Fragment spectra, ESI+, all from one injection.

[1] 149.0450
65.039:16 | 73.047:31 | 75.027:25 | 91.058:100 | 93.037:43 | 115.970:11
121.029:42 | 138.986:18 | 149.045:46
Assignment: No confident match or formula. Observed at 3.3 min.

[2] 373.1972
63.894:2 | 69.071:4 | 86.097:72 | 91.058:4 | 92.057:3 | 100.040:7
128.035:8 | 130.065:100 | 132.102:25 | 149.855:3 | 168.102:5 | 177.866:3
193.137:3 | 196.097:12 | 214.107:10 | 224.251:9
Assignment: C17H29N2O7+; most likely C17H28N2O7 as [M+H]+. No structure assigned. Observed at 3.4 min.
Peak assignments: 86.097 C5H12N+; 100.040 C4H6NO2+; 128.035 C5H6NO3+; 130.065 C9H8N+; 132.102 C6H14NO2+; 168.102 C9H14NO2+; 196.097 C10H14NO3+; 214.107 C10H16NO4+
Candidates for C17H28N2O7 [M+H]+, with the chance of each: CCC(C)C(NC(=O)C(NC(=O)C(=O)CCC(=O)O)C(C)CC)C(=O)O (in silico) (0.10); other (0.90)

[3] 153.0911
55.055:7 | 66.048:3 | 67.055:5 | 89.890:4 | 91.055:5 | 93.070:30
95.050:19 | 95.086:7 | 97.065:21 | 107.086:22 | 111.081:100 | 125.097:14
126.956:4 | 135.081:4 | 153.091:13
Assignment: The ion is C9H13O2+. Observed at 3.5 min.
Peak assignments: 55.055 C4H7+; 67.055 C5H7+; 91.055 C7H7+; 93.070 C7H9+; 95.050 C6H7O+; 95.086 C7H11+; 97.065 C6H9O+; 107.086 C8H11+; 111.081 C7H11O+; 125.097 C8H13O+; 135.081 C9H11O+; 153.091 precursor

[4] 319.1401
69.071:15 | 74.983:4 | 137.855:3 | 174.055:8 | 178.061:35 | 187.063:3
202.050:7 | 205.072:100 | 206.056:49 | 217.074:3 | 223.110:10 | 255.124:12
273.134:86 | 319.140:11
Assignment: C15H19N4O4+; most likely C15H18N4O4 as [M+H]+. No structure assigned. Class: Carboxylic acids and derivatives. Observed at 3.4 min.
Peak assignments: 69.071 C5H9+; 174.055 C10H8NO2+; 178.061 C8H8N3O2+; 202.050 C11H8NO3+; 205.072 C9H9N4O2+; 206.056 C9H8N3O3+; 255.124 C14H15N4O+; 273.134 C14H17N4O2+; 319.140 precursor
Candidates for C15H18N4O4 [M+H]+, with the chance of each: CCC(C)C(NC(=O)c1ccc2nc(C)[nH]c(=O)c2n1)C(=O)O (in silico) (0.15); other (0.85)

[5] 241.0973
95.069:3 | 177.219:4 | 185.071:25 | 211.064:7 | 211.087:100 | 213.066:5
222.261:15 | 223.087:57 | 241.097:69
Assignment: C14H13N2O2+; most likely C14H12N2O2 as [M+H]+. No structure assigned. Observed at 3.4 min.
Peak assignments: 185.071 C11H9N2O+; 211.087 C13H11N2O+; 213.066 C12H9N2O2+; 223.087 C14H11N2O+; 241.097 precursor
Candidates for C14H12N2O2 [M+H]+, with the chance of each: 3-hydroxy-1-(9H-pyrido[3,4-b]indol-1-yl)propan-1-one, O=C(CCO)c1nccc2c1[nH]c1ccccc12 (in silico) (0.21); other (0.79)

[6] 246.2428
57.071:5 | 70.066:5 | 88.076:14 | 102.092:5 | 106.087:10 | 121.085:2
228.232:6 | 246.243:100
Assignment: The ion is C14H32NO2+. Observed at 3.4 min.
Peak assignments: 57.071 C4H9+; 228.232 C14H30NO+; 246.243 precursor

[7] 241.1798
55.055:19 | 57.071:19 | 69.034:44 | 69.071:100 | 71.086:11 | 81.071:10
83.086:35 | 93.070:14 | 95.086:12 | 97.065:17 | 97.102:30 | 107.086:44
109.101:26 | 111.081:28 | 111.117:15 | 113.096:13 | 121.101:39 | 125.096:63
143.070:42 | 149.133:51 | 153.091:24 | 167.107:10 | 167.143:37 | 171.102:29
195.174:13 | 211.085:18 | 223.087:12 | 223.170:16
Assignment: Level 3: related to FA 14:1, with +O -H2 (+13.9793 Da). Ion C14H25O3+, neutral C14H24O3. Treat the relationship as a lead only. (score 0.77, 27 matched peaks). Observed at 3.5 min.
Peak assignments: 55.055 C4H7+; 57.071 C4H9+; 69.034 C4H5O+; 69.071 C5H9+; 71.086 C5H11+; 81.071 C6H9+; 83.086 C6H11+; 93.070 C7H9+; 95.086 C7H11+; 97.065 C6H9O+; 97.102 C7H13+; 107.086 C8H11+; 109.101 C8H13+; 111.081 C7H11O+; 111.117 C8H15+; 113.096 C7H13O+; 121.101 C9H13+; 125.096 C8H13O+; 149.133 C11H17+; 153.091 C9H13O2+; 167.107 C10H15O2+; 223.170 C14H23O2+

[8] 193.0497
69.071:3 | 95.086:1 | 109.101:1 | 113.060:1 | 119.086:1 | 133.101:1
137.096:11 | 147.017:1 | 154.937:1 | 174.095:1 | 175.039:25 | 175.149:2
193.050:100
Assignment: C10H9O4+; most likely C10H8O4 as [M+H]+. No structure assigned. Observed at 3.4 min.
Peak assignments: 175.039 C10H7O3+; 193.050 precursor
Candidates for C10H8O4 [M+H]+, with the chance of each: Methylenedioxycinnamic acid, O=C(O)C=Cc1ccc2c(c1)OCO2 (0.22); 7-hydroxy-6-(hydroxymethyl)-2H-chromen-2-one, O=c1ccc2cc(CO)c(O)cc2o1 (0.06); other (0.72)

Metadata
Organisms in the study include: Botrytis cinerea, Bacillus subtilis
MS platform: Q Exactive HF
Method: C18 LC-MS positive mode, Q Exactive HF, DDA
Study: Botrytis-Bacillus - Interaction
Accession: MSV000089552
